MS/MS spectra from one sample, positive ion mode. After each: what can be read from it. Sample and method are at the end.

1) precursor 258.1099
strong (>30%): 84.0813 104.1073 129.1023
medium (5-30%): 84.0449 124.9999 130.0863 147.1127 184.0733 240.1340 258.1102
Ion formula C8H21NO6P+; adduct and structure open. Confidence 0.99. It comes off at 567 s. CE 35.
Assigned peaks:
258.1102 = C8H21NO6P+ precursor
184.0733 = C5H15NO4P+
130.0863 = C6H12NO2+
124.9999 = C2H6O4P+
104.1073 = C5H14NO+
84.0813 = C5H10N+
84.0449 = C4H6NO+

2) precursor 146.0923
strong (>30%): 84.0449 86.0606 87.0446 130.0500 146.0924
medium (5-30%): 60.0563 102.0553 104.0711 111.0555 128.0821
C5H12N3O2+; most likely C5H11N3O2 as [M+H]+. No structure assigned. Confidence 0.98. It comes off at 563 s. CE 35.
Ranked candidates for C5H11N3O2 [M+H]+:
4-guanidinobutanoic acid, NC(N)=NCCCC(=O)O (38%)
none of these (62%)
Assigned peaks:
146.0924 = C5H12N3O2+ precursor
128.0821 = C5H10N3O+
111.0555 = C5H7N2O+
104.0711 = C4H10NO2+
102.0553 = C4H8NO2+
87.0446 = C4H7O2+
86.0606 = C4H8NO+
84.0449 = C4H6NO+

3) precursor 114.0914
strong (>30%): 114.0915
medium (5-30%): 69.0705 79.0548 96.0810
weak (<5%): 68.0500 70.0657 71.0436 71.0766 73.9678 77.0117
Ion formula C6H12NO+; adduct and structure open. Confidence 0.99. It comes off at 562 s. CE 35.
Assigned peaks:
114.0915 = C6H12NO+ precursor
96.0810 = C6H10N+
79.0548 = C6H7+
70.0657 = C4H8N+
69.0705 = C5H9+
68.0500 = C4H6N+

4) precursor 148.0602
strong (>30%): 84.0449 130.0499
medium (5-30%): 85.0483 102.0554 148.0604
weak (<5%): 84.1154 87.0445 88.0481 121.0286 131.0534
Neutral formula C5H9NO4 ([M+H]+); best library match glutamic acid, SMILES NC(CCC(=O)O)C(=O)O. Regioisomers cannot be ruled out by MS2. It comes off at 572 s. CE 35.
Assigned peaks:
148.0604 = C5H10NO4+ precursor
130.0499 = C5H8NO3+
102.0554 = C4H8NO2+
84.0449 = C4H6NO+

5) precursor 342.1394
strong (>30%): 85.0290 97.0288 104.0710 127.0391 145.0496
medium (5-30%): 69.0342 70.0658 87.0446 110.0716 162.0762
Ion formula C12H24NO10+; adduct and structure open. Likely class: Organooxygen compounds. Confidence 0.99. It comes off at 578 s. CE 35.
Assigned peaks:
162.0762 = C6H12NO4+
145.0496 = C6H9O4+
127.0391 = C6H7O3+
97.0288 = C5H5O2+
87.0446 = C4H7O2+
85.0290 = C4H5O2+
69.0342 = C4H5O+

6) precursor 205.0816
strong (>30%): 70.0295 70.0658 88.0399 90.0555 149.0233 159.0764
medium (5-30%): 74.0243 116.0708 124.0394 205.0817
C7H13N2O5+; most likely C7H12N2O5 as [M+H]+. No structure assigned. Confidence 0.97. It comes off at 565 s. CE 35.
Ranked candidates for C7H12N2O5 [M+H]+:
aspartylalanine, CC(NC(=O)C(N)CC(=O)O)C(=O)O (11%)
beta-aspartyl-alanine, CC(NC(=O)CC(N)C(=O)O)C(=O)O (4%)
none of these (85%)
Assigned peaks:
205.0817 = C7H13N2O5+ precursor
159.0764 = C6H11N2O3+
124.0394 = C6H6NO2+
116.0708 = C5H10NO2+
90.0555 = C3H8NO2+
88.0399 = C3H6NO2+
74.0243 = C2H4NO2+
70.0658 = C4H8N+
70.0295 = C3H4NO+

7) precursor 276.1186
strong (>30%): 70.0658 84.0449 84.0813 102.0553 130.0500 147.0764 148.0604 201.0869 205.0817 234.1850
Ion formula C10H18N3O6+; adduct and structure open. Confidence 1.00. It comes off at 562 s. CE 35.
Assigned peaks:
205.0817 = C7H13N2O5+
201.0869 = C8H13N2O4+
148.0604 = C5H10NO4+
147.0764 = C5H11N2O3+
130.0500 = C5H8NO3+
102.0553 = C4H8NO2+
84.0813 = C5H10N+
84.0449 = C4H6NO+
70.0658 = C4H8N+

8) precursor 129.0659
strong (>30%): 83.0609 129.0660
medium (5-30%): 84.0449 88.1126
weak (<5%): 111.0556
Ion formula C5H9N2O2+; adduct and structure open. Confidence 1.00. It comes off at 574 s. CE 35.
Assigned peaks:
129.0660 = C5H9N2O2+ precursor
84.0449 = C4H6NO+
83.0609 = C4H7N2+

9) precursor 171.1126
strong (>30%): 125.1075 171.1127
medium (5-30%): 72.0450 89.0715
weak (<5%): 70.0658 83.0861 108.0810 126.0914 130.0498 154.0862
C8H15N2O2+; most likely C8H14N2O2 as [M+H]+. No structure assigned. Likely class: Carboxylic acids and derivatives. Confidence 0.84. It comes off at 571 s. CE 35.
Assigned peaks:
171.1127 = C8H15N2O2+ precursor
154.0862 = C8H12NO2+
125.1075 = C7H13N2+
89.0715 = C3H9N2O+
83.0861 = C6H11+
72.0450 = C3H6NO+

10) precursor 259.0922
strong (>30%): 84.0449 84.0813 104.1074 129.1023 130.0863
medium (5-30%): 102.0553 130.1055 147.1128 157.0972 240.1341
Ion formula C10H15N2O6+; adduct and structure open. Likely class: Carboxylic acids and derivatives. Confidence 0.99. It comes off at 572 s. CE 35.
Ranked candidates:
PyroGlu-Glu, O=C(O)CCC(NC(=O)C1CCC(=O)N1)C(=O)O as [M+H]+ (17%)
Glu-glu, NC(CCC(=O)O)C(=O)NC(CCC(=O)O)C(=O)O as [M+H-H2O]+ (6%)
O=C(O)CCC1N=C(O)C(CCC(=O)O)N=C1O as [M+H]+ (5%)
none of these (72%)
Assigned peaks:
157.0972 = C7H13N2O2+
130.0863 = C6H12NO2+
129.1023 = C6H13N2O+
102.0553 = C4H8NO2+
84.0813 = C5H10N+
84.0449 = C4H6NO+

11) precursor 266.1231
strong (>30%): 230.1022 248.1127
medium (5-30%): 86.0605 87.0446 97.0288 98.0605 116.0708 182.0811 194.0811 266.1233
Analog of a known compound (O=CC(NCC(O)CO)C(O)C(O)C(O)CO); mass difference +12.0000, +C. (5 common, 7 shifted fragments) Formula C10H19NO7, [M+H]+. The formula is firmer than the structure. It comes off at 571 s. CE 35.
Assigned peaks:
266.1233 = C10H20NO7+ precursor
248.1127 = C10H18NO6+
230.1022 = C10H16NO5+
194.0811 = C10H12NO3+
182.0811 = C9H12NO3+
116.0708 = C5H10NO2+
98.0605 = C5H8NO+
97.0288 = C5H5O2+
86.0605 = C4H8NO+

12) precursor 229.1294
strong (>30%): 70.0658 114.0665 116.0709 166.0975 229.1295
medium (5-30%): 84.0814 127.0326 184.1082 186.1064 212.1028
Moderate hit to N(delta)-(5-Methyl-4-oxo-2-imidazolin-2-yl)ornithine, CC1N=C(NCCCC(N)C(=O)O)NC1=O; C9H16N4O3 as [M+H]+. The formula is firmer than the structure. Alternative with the same formula: Cc1[nH]c(NCCCC(N)C(=O)O)nc1O. It comes off at 575 s. CE 35.
Assigned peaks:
229.1295 = C9H17N4O3+ precursor
212.1028 = C9H14N3O3+
184.1082 = C8H14N3O2+
166.0975 = C8H12N3O+
116.0709 = C5H10NO2+
114.0665 = C4H8N3O+
70.0658 = C4H8N+

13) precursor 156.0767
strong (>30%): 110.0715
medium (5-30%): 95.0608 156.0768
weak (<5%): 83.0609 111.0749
C6H9N3O2, seen as [M+H]+; assigned to histidine, NC(Cc1c[nH]cn1)C(=O)O. Confidence 0.91. It comes off at 573 s. CE 35.
Ranked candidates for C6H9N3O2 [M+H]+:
histidine, NC(Cc1c[nH]cn1)C(=O)O (91%)
none of these (9%)
Assigned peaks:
156.0768 = C6H10N3O2+ precursor
110.0715 = C5H8N3+ histidine immonium
95.0608 = C5H7N2+

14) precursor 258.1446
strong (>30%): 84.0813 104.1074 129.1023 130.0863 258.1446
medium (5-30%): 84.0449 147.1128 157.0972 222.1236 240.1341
Ion formula C11H20N3O4+; adduct and structure open. Confidence 1.00. It comes off at 574 s. CE 35.
Assigned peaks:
258.1446 = C11H20N3O4+ precursor
240.1341 = C11H18N3O3+
222.1236 = C11H16N3O2+
157.0972 = C7H13N2O2+
147.1128 = C6H15N2O2+
130.0863 = C6H12NO2+
129.1023 = C6H13N2O+
104.1074 = C5H14NO+
84.0813 = C5H10N+
84.0449 = C4H6NO+

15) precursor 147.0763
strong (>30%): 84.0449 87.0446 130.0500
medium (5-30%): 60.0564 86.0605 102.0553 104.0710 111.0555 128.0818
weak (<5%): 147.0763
Ion formula C5H11N2O3+; adduct and structure open. Likely class: Carboxylic acids and derivatives. May be an in-source fragment. Confidence 1.00. It comes off at 569 s. CE 35.
Assigned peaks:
147.0763 = C5H11N2O3+ precursor
130.0500 = C5H8NO3+
111.0555 = C5H7N2O+
104.0710 = C4H10NO2+
102.0553 = C4H8NO2+
87.0446 = C4H7O2+
86.0605 = C4H8NO+
84.0449 = C4H6NO+

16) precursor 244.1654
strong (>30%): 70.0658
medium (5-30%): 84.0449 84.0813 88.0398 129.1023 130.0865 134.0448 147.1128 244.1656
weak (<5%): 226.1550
C11H22N3O3+; most likely C11H21N3O3 as [M+H]+. No structure assigned. Confidence 0.95. It comes off at 574 s. CE 35.
Ranked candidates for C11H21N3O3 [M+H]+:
Lysylproline, NCCCCC(N)C(=O)N1CCCC1C(=O)O (16%)
prolyllysine, NCCCCC(NC(=O)C1CCCN1)C(=O)O (14%)
none of these (70%)
Assigned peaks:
244.1656 = C11H22N3O3+ precursor
226.1550 = C11H20N3O2+
147.1128 = C6H15N2O2+
130.0865 = C6H12NO2+
129.1023 = C6H13N2O+
88.0398 = C3H6NO2+
84.0813 = C5H10N+
84.0449 = C4H6NO+
70.0658 = C4H8N+

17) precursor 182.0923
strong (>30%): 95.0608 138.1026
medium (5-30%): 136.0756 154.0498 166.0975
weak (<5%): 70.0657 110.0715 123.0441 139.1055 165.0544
Ion formula C8H12N3O2+; adduct and structure open. Confidence 1.00. It comes off at 563 s. CE 35.
Assigned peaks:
138.1026 = C7H12N3+
95.0608 = C5H7N2+

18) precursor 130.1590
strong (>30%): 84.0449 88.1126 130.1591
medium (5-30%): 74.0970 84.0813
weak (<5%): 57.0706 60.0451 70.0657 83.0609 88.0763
Ion formula C8H20N+; adduct and structure open. Confidence 0.97. It comes off at 578 s. CE 35.
Assigned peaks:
130.1591 = C8H20N+ precursor
88.1126 = C5H14N+
74.0970 = C4H12N+
57.0706 = C4H9+

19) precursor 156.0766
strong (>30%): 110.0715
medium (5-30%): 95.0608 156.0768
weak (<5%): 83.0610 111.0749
Ion formula C6H10N3O2+; adduct and structure open. Likely class: Carboxylic acids and derivatives. Confidence 1.00. It comes off at 562 s. CE 35.
Assigned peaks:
156.0768 = C6H10N3O2+ precursor
110.0715 = C5H8N3+
95.0608 = C5H7N2+

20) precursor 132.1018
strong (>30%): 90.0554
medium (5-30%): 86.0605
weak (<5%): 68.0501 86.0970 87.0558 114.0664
C6H14NO2+; most likely C6H13NO2 as [M+H]+. No structure assigned. Likely class: Carboxylic acids and derivatives. Confidence 0.95. It comes off at 564 s. CE 35.
Assigned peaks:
90.0554 = C3H8NO2+
86.0605 = C4H8NO+

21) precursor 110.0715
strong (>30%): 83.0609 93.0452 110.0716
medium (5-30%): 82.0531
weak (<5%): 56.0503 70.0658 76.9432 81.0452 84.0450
Ion formula C5H8N3+; adduct and structure open. May be an in-source fragment. Confidence 1.00. It comes off at 561 s. CE 35.
Assigned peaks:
110.0716 = C5H8N3+ precursor
93.0452 = C5H5N2+
83.0609 = C4H7N2+
56.0503 = C3H6N+

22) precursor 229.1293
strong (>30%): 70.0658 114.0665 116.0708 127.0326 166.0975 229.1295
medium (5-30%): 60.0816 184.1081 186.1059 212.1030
Tentative: N(delta)-(5-Methyl-4-oxo-2-imidazolin-2-yl)ornithine (C9H16N4O3, [M+H]+), CC1N=C(NCCCC(N)C(=O)O)NC1=O, or a close isomer. The spectrum does not separate it from Cc1[nH]c(NCCCC(N)C(=O)O)nc1O. It comes off at 564 s. CE 35.
Assigned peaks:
229.1295 = C9H17N4O3+ precursor
212.1030 = C9H14N3O3+
184.1081 = C8H14N3O2+
166.0975 = C8H12N3O+
116.0708 = C5H10NO2+
114.0665 = C4H8N3O+
70.0658 = C4H8N+

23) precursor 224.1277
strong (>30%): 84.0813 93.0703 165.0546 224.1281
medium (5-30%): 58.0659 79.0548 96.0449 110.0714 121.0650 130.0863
Ion formula C12H18NO3+; adduct and structure open. Confidence 0.99. It comes off at 566 s. CE 35.
Assigned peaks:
224.1281 = C12H18NO3+ precursor
165.0546 = C9H9O3+
130.0863 = C6H12NO2+
121.0650 = C8H9O+
96.0449 = C5H6NO+
93.0703 = C7H9+
84.0813 = C5H10N+
79.0548 = C6H7+
58.0659 = C3H8N+

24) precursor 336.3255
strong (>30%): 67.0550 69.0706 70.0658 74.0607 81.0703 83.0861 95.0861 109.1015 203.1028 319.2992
Tentative composition C22H42NO+. Confidence 0.90. It comes off at 568 s. CE 35.
Assigned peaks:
319.2992 = C22H39O+
109.1015 = C8H13+
95.0861 = C7H11+
83.0861 = C6H11+
81.0703 = C6H9+
74.0607 = C3H8NO+
70.0658 = C4H8N+
69.0706 = C5H9+
67.0550 = C5H7+

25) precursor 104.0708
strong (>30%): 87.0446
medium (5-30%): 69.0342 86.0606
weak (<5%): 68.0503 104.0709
Ion formula C4H10NO2+; adduct and structure open. Confidence 1.00. It comes off at 568 s. CE 35.
Assigned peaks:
104.0709 = C4H10NO2+ precursor
87.0446 = C4H7O2+
86.0606 = C4H8NO+
69.0342 = C4H5O+

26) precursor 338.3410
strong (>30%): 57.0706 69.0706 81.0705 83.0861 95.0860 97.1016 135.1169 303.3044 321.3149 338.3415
Ion formula C22H44NO+; adduct and structure open. Likely class: Fatty Acyls. Confidence 1.00. It comes off at 575 s. CE 35.
Assigned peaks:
338.3415 = C22H44NO+ precursor
321.3149 = C22H41O+
303.3044 = C22H39+
135.1169 = C10H15+
97.1016 = C7H13+
95.0860 = C7H11+
83.0861 = C6H11+
81.0705 = C6H9+
69.0706 = C5H9+
57.0706 = C4H9+

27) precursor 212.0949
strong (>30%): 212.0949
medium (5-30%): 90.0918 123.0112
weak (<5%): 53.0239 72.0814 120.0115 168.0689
Ion formula C7H18NO4S+; adduct and structure open. Confidence 1.00. It comes off at 577 s. CE 35.
Assigned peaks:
212.0949 = C7H18NO4S+ precursor
168.0689 = C5H14NO3S+
123.0112 = C3H7O3S+
90.0918 = C4H12NO+
72.0814 = C4H10N+

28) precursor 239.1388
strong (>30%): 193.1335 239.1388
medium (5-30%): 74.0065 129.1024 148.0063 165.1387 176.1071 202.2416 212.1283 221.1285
Ion formula C12H19N2O3+; adduct and structure open. Confidence 0.98. It comes off at 567 s. CE 35.
Ranked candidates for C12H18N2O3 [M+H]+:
O=C(O)C1C2CNCC(C2)C2CCCC(=O)N21 (4%)
2-amino-6-(2-formyl-5-methylpyrrol-1-yl)hexanoic acid, Cc1ccc(C=O)n1CCCCC(N)C(=O)O (in silico) (4%)
O=C(O)C1CC2(CN1)CC1(CCCC1)NC2=O (3%)
none of these (89%)
Assigned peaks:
239.1388 = C12H19N2O3+ precursor
221.1285 = C12H17N2O2+
212.1283 = C11H18NO3+
193.1335 = C11H17N2O+
176.1071 = C11H14NO+
165.1387 = C10H17N2+
129.1024 = C6H13N2O+

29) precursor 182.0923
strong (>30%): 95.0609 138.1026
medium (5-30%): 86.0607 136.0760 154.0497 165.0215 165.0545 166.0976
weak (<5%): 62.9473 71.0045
Ion formula C8H12N3O2+; adduct and structure open. Confidence 1.00. It comes off at 573 s. CE 35.
Assigned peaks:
138.1026 = C7H12N3+
95.0609 = C5H7N2+
86.0607 = C4H8NO+

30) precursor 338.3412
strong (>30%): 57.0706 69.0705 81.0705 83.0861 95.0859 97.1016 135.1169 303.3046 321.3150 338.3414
Ion formula C22H44NO+; adduct and structure open. Confidence 1.00. It comes off at 565 s. CE 35.
Assigned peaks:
338.3414 = C22H44NO+ precursor
321.3150 = C22H41O+
303.3046 = C22H39+
135.1169 = C10H15+
97.1016 = C7H13+
95.0859 = C7H11+
83.0861 = C6H11+
81.0705 = C6H9+
69.0705 = C5H9+
57.0706 = C4H9+

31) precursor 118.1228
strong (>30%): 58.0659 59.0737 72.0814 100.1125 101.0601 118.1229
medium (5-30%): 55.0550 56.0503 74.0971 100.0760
Ion formula C6H16NO+; adduct and structure open. Likely class: Organonitrogen compounds. Confidence 1.00. It comes off at 570 s. CE 35.
Ranked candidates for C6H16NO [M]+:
2-methylcholine, CC(O)C[N+](C)(C)C (30%)
none of these (70%)
Assigned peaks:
118.1229 = C6H16NO+ precursor
100.1125 = C6H14N+
74.0971 = C4H12N+
72.0814 = C4H10N+
58.0659 = C3H8N+
56.0503 = C3H6N+
55.0550 = C4H7+

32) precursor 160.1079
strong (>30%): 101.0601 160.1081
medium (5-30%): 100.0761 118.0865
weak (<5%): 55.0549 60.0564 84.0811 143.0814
C6H14N3O2+; most likely C6H13N3O2 as [M+H]+. No structure assigned. Confidence 1.00. It comes off at 569 s. CE 35.
Ranked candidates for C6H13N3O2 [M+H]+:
delta-guanidinovaleric acid, N=C(N)NCCCCC(=O)O (21%)
none of these (79%)
Assigned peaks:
160.1081 = C6H14N3O2+ precursor
143.0814 = C6H11N2O2+
118.0865 = C5H12NO2+
101.0601 = C5H9O2+
100.0761 = C5H10NO+
84.0811 = C5H10N+
55.0549 = C4H7+

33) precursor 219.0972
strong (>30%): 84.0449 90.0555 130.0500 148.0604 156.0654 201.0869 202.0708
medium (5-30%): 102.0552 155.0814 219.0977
C8H15N2O5+; most likely C8H14N2O5 as [M+H]+. No structure assigned. Confidence 0.97. It comes off at 571 s. CE 35.
Ranked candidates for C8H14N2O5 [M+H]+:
Alanine glutamate, CC(N)C(=O)NC(CCC(=O)O)C(=O)O (47%)
r-glutamyl alanine, CC(NC(=O)C(N)CCC(=O)O)C(=O)O (4%)
none of these (49%)
Assigned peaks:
219.0977 = C8H15N2O5+ precursor
202.0708 = C8H12NO5+
201.0869 = C8H13N2O4+
156.0654 = C7H10NO3+
155.0814 = C7H11N2O2+
148.0604 = C5H10NO4+
130.0500 = C5H8NO3+
102.0552 = C4H8NO2+
90.0555 = C3H8NO2+
84.0449 = C4H6NO+

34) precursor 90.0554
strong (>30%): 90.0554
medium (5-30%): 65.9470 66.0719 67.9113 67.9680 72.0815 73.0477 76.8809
Not annotated. It comes off at 570 s. CE 35.

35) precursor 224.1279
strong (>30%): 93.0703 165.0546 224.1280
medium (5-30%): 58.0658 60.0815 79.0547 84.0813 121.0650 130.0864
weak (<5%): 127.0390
Ion formula C12H18NO3+; adduct and structure open. Confidence 1.00. It comes off at 577 s. CE 35.
Assigned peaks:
224.1280 = C12H18NO3+ precursor
165.0546 = C9H9O3+
130.0864 = C6H12NO2+
127.0390 = C6H7O3+
121.0650 = C8H9O+
93.0703 = C7H9+
84.0813 = C5H10N+
79.0547 = C6H7+
60.0815 = C3H10N+
58.0658 = C3H8N+

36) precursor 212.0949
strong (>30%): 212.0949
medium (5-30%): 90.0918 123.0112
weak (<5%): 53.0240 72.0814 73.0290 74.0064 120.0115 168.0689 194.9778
Ion formula C7H18NO4S+; adduct and structure open. Confidence 1.00. It comes off at 567 s. CE 35.
Assigned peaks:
212.0949 = C7H18NO4S+ precursor
168.0689 = C5H14NO3S+
123.0112 = C3H7O3S+
90.0918 = C4H12NO+
74.0064 = C2H4NS+
73.0290 = C3H5O2+
72.0814 = C4H10N+

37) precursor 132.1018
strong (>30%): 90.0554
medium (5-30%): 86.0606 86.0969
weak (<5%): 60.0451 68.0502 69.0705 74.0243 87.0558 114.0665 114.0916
C6H14NO2+; most likely C6H13NO2 as [M+H]+. No structure assigned. Confidence 0.97. It comes off at 574 s. CE 35.
Ranked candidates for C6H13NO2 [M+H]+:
2-(propan-2-ylamino)propanoic acid, CC(C)NC(C)C(=O)O (5%)
Leucine, CC(C)CC(N)C(=O)O (5%)
none of these (90%)
Assigned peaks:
90.0554 = C3H8NO2+
86.0969 = C5H12N+
86.0606 = C4H8NO+

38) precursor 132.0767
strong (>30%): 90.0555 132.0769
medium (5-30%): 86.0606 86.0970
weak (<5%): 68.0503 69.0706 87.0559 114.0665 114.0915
[M+H]+ of Creatine (C4H9N3O2); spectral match. C(C(=O)O)N(C)C(=N)N. It comes off at 571 s. CE 35.
Assigned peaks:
132.0769 = C4H10N3O2+ precursor
114.0665 = C4H8N3O+
90.0555 = C3H8NO2+
87.0559 = C3H7N2O+

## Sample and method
Organism: Bacteroides fragilis
Mass spectrometer: Thermo Q-Exactive HF
Method: HILIC-HRMS
Treatment: 13C-labelled inulin tracer
Time: 24 h
Strain: ATCC 25285
Material: microbial cells
This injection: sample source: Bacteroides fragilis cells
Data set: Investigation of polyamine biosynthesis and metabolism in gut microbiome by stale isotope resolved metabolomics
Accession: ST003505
